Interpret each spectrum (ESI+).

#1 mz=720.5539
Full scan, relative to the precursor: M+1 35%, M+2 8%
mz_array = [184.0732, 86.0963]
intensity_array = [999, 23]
assignment = ["C5H15NO4P+", ""]
Result: Lipid PC 31:0 (C39H78NO8P, [M+H]+); chains and positions are not fixed. (p = 0.99). Retention 11.3 min. Collision energy 30.

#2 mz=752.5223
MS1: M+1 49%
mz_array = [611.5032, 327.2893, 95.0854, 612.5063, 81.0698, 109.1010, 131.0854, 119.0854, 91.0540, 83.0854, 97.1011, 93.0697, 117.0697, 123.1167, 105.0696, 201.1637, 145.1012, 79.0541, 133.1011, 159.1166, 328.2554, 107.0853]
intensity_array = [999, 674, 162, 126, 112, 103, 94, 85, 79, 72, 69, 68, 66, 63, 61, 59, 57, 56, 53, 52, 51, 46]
assignment = ["C40H67O4+", "C20H39O3+", "C7H11+", "", "C6H9+", "C8H13+", "C10H11+", "C9H11+", "C7H7+", "C6H11+", "C7H13+", "C7H9+", "C9H9+", "C9H15+", "C8H9+", "C15H21+", "C11H13+", "C6H7+", "C10H13+", "C12H15+", "", "C8H11+"]
Result: phosphatidylethanolamine; PE 37:5; C42H74NO8P; [M+H]+. Only the total of carbons and double bonds is known. Retention 10.8 min. Collision energy 30.

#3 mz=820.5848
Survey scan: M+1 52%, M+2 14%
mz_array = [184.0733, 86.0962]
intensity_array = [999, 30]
assignment = ["C5H15NO4P+", ""]
Result: Ion C47H83NO8P+, likely [M+H]+ of C47H82NO8P; structure open. Class: Glycerophospholipids. (p = 0.96). Retention 11.1 min. Collision energy 30.

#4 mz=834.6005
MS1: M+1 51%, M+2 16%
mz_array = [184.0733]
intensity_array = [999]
assignment = ["C5H15NO4P+"]
Result: Ion C48H85NO8P+, likely [M+H]+ of C48H84NO8P; structure open. (p = 0.99). Retention 10.8 min. Collision energy 30.

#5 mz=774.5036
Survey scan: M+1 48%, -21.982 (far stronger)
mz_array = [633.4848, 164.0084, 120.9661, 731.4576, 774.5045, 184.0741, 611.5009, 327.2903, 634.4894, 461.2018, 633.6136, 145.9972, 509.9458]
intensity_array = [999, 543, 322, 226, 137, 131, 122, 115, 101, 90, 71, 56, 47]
assignment = ["", "C2H8NNaO4P+", "", "", "precursor", "", "", "", "", "", "", "C2H6NNaO3P+", ""]
Result: Ion formula C42H74NNaO8P+; adduct and structure open. Class: Glycerophospholipids. (p = 0.95). Retention 10.8 min. Collision energy 30.

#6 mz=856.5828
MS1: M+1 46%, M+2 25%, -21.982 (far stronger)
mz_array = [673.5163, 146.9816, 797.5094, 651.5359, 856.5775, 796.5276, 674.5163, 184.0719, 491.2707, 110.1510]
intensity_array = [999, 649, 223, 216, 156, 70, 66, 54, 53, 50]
assignment = ["", "C2H5NaO4P+", "C45H75NaO8P+ (loss of C3H9N)", "", "precursor", "", "", "", "", ""]
Result: Ion C48H84NNaO8P+, likely [M+Na]+ of C48H84NO8P; structure open. Class: Glycerophospholipids. (p = 0.94). Retention 10.8 min. Collision energy 30.

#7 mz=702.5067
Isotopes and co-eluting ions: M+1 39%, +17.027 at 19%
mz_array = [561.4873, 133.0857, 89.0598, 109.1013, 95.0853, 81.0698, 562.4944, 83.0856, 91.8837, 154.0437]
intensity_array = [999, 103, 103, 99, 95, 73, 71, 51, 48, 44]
assignment = ["C36H65O4+", "", "", "C8H13+", "C7H11+", "C6H9+", "C32H69NO4P+", "C6H11+", "", ""]
Result: PE 33:2, C38H72NO8P, [M+H]+; phosphatidylethanolamine by its class-specific fragments. Retention 10.3 min. Collision energy 30.

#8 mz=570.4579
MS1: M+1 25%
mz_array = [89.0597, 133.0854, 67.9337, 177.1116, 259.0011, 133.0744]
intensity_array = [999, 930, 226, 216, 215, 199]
assignment = ["C4H9O2+", "C6H13O3+", "", "C8H17O4+", "", ""]
Result: Ion C29H64NO9+, likely [M+NH4]+ of C29H60O9; structure open. (p = 0.92). Retention 10.2 min. Collision energy 30.
Ranked candidates for C29H60O9 [M+NH4]+: CCCCCCCCCCCC(C)OCCOCCOCCOCCOCCOCCOCCOCCO: 26%; CCCCCCCCCCCCCOCCOCCOCCOCCOCCOCCOCCOCCO: 14%; CCCCCCCCCCC(CC)OCCOCCOCCOCCOCCOCCOCCOCCO (in silico): 4%; CCCCCCC(CCCCCC)OCCOCCOCCOCCOCCOCCOCCOCCO (in silico): 3%; not listed: 53%

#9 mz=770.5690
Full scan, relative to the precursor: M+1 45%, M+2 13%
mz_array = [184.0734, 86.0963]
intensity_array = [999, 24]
assignment = ["C5H15NO4P+", ""]
Result: Ion C43H81NO8P+, likely [M+H]+ of C43H80NO8P; structure open. (p = 0.98). Retention 10.6 min. Collision energy 30.

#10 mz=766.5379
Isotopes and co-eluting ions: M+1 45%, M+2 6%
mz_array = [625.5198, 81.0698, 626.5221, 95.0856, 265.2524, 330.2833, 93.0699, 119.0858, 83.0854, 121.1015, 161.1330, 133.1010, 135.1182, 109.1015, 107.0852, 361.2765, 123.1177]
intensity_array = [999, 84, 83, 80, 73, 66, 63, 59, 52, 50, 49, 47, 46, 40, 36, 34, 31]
assignment = ["C41H69O4+", "C6H9+", "", "C7H11+", "C18H33O+", "", "C7H9+", "C9H11+", "C6H11+", "C9H13+", "C12H17+", "C10H13+", "", "C8H13+", "", "", ""]
Result: Level 3: PE 38:5 | C43H76NO8P | [M+H]+. Retention 11.1 min. Collision energy 30.

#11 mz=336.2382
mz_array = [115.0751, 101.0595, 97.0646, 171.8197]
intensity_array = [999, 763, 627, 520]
assignment = ["C6H11O2+", "C5H9O2+", "C6H9O+", ""]
Result: Ion formula C16H34NO6+; adduct and structure open. (p = 0.99). Retention 10.5 min. Collision energy 30.

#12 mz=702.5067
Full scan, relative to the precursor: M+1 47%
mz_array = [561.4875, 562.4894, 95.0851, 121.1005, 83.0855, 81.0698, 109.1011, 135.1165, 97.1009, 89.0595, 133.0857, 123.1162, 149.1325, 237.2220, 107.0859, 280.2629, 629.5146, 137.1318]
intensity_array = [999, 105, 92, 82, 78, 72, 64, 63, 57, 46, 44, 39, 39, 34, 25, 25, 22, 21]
assignment = ["C36H65O4+", "", "C7H11+", "C9H13+", "C6H11+", "C6H9+", "C8H13+", "C10H15+", "C7H13+", "", "", "", "", "", "", "", "", ""]
Result: Fragments are those of a phosphatidylethanolamine. Mass fits PE 33:2, C38H72NO8P, as [M+H]+. Retention 10.8 min. Collision energy 30.

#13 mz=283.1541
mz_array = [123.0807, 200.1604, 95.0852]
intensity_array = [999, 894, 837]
assignment = ["C8H11O+", "", "C7H11+"]
Result: Ion formula C15H23O5+; adduct and structure open. (p = 0.90). Retention 11.0 min. Collision energy 30.

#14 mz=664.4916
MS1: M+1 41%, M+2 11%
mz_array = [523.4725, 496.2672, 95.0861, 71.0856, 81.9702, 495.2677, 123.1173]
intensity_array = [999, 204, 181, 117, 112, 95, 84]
assignment = ["C33H63O4+", "", "C7H11+", "C5H11+", "", "", "C9H15+"]
Result: Lipid: PE 30:0 (C35H70NO8P, [M+H]+). Retention 11.2 min. Collision energy 30.

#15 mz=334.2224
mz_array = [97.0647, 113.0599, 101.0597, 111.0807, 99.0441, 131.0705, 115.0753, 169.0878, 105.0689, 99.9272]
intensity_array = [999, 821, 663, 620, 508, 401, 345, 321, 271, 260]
assignment = ["C6H9O+", "C6H9O2+", "C5H9O2+", "C7H11O+", "C5H7O2+", "C6H11O3+", "C6H11O2+", "C12H11N+•", "C8H9+", ""]
Result: Ion formula C16H32NO6+; adduct and structure open. (p = 0.96). Retention 10.9 min. Collision energy 30.

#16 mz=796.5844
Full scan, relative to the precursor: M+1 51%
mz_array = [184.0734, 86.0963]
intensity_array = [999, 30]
assignment = ["C5H15NO4P+", ""]
Result: Best ion formula, uncertain: C45H83NO8P+. Retention 11.2 min. Collision energy 30.

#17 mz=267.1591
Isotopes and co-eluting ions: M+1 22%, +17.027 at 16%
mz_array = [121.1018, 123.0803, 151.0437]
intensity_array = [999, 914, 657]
assignment = ["C9H13+", "C8H11O+", ""]
Result: Ion formula C15H23O4+; adduct and structure open. (p = 0.99). Retention 10.5 min. Collision energy 30.
Ranked candidates for C15H22O4 [M+H]+: CC(=O)C=CC12OC1(C)C(OC(C)=O)CCC2(C)C: 9%; CC(=O)C=CC1(C)C(=O)CCC(OC(C)=O)C1(C)C: 4%; not listed: 87%

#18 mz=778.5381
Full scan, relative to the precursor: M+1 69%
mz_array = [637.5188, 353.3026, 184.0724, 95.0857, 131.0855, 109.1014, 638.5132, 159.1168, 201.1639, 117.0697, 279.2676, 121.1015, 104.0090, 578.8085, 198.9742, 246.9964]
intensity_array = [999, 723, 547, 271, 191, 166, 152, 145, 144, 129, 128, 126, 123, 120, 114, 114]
assignment = ["C42H69O4+", "", "C5H15NO4P+", "C7H11+", "C10H11+", "C8H13+", "C41H68NO4+", "C12H15+", "C15H21+", "C9H9+", "C19H35O+", "C9H13+", "", "", "", ""]
Result: Ion formula C44H77NO8P+; adduct and structure open. Class: Glycerophospholipids. (p = 1.00). Retention 11.3 min. Collision energy 30.

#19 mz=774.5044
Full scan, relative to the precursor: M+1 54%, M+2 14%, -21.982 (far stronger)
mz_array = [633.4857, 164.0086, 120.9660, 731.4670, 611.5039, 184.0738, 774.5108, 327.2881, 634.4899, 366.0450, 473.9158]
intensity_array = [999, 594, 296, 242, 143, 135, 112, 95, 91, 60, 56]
assignment = ["", "C2H8NNaO4P+", "", "", "C40H67O4+", "", "precursor", "C20H39O3+", "", "", ""]
Result: Ion formula C42H74NNaO8P+; adduct and structure open. (p = 0.95). Retention 11.3 min. Collision energy 30.

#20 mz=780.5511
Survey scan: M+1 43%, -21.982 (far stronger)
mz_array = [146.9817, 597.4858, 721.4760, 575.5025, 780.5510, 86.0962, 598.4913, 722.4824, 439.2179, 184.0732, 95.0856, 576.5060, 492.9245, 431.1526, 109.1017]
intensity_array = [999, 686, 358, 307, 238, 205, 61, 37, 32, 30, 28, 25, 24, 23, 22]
assignment = ["C2H5NaO4P+", "", "C39H71NaO8P+ (loss of C3H9N)", "C37H67O4+", "precursor", "C5H12N+", "", "", "", "", "", "", "", "", ""]
Result: Ion C42H80NNaO8P+, likely [M+Na]+ of C42H80NO8P; structure open. (p = 0.97). Retention 10.9 min. Collision energy 30.

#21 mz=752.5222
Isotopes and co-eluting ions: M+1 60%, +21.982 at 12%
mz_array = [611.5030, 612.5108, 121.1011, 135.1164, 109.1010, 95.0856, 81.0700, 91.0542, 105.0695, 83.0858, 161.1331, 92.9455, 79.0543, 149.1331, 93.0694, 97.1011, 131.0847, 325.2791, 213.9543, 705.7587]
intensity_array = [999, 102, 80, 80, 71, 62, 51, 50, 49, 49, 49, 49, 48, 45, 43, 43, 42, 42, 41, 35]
assignment = ["C40H67O4+", "C36H71NO4P+", "C9H13+", "C10H15+", "C8H13+", "C7H11+", "C6H9+", "C7H7+", "C8H9+", "C6H11+", "C12H17+", "", "C6H7+", "C11H17+", "C7H9+", "C7H13+", "C10H11+", "", "", ""]
Result: Lipid: PE 37:5 (C42H74NO8P, [M+H]+). Retention 10.2 min. Collision energy 30.

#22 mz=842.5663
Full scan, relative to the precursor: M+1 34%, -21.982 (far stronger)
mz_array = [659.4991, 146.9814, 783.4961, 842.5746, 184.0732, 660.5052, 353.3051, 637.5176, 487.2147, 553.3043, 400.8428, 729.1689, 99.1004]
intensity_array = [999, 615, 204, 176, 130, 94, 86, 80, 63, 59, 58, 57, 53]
assignment = ["", "C2H5NaO4P+", "", "precursor", "", "", "C22H41O3+", "", "", "C31H47NaO5P+", "", "", ""]
Result: Ion C47H82NNaO8P+, likely [M+Na]+ of C47H82NO8P; structure open. (p = 0.96). Retention 10.5 min. Collision energy 30.

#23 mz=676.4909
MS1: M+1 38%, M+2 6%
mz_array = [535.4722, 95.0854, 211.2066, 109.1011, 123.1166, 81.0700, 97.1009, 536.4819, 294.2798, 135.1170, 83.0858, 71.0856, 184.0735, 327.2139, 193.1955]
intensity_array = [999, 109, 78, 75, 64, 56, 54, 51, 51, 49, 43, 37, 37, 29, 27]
assignment = ["C34H63O4+", "C7H11+", "", "C8H13+", "C9H15+", "C6H9+", "C7H13+", "", "", "C10H15+", "C6H11+", "", "", "", ""]
Result: phosphatidylethanolamine; PE 31:1; C36H70NO8P; [M+H]+. Retention 10.4 min. Collision energy 30.

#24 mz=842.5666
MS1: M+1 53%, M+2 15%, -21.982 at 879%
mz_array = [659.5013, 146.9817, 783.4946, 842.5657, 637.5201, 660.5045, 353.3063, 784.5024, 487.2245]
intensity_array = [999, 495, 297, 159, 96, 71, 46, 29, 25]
assignment = ["", "C2H5NaO4P+", "C44H73NaO8P+ (loss of C3H9N)", "precursor", "", "", "", "", ""]
Result: Ion C47H82NNaO8P+, likely [M+Na]+ of C47H82NO8P; structure open. (p = 0.97). Retention 11.0 min. Collision energy 30.

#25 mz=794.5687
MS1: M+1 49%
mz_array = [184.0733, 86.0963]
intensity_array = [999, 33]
assignment = ["C5H15NO4P+", ""]
Result: Ion C45H81NO8P+, likely [M+H]+ of C45H80NO8P; structure open. (p = 1.00). Retention 10.3 min. Collision energy 30.

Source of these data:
Organism: Caenorhabditis elegans
Acquired on: Thermo Orbitrap ID-X Tribrid
Study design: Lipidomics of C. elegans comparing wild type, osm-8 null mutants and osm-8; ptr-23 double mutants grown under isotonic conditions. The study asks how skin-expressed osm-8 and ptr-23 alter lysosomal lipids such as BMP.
This injection: time: day 1 adult; method: positive mode lipidomics, C18; genotype: osm-8(dr170) mutant; material: whole worms (day 1 adults); medium: NGM plates with OP50, 51 mM NaCl
Data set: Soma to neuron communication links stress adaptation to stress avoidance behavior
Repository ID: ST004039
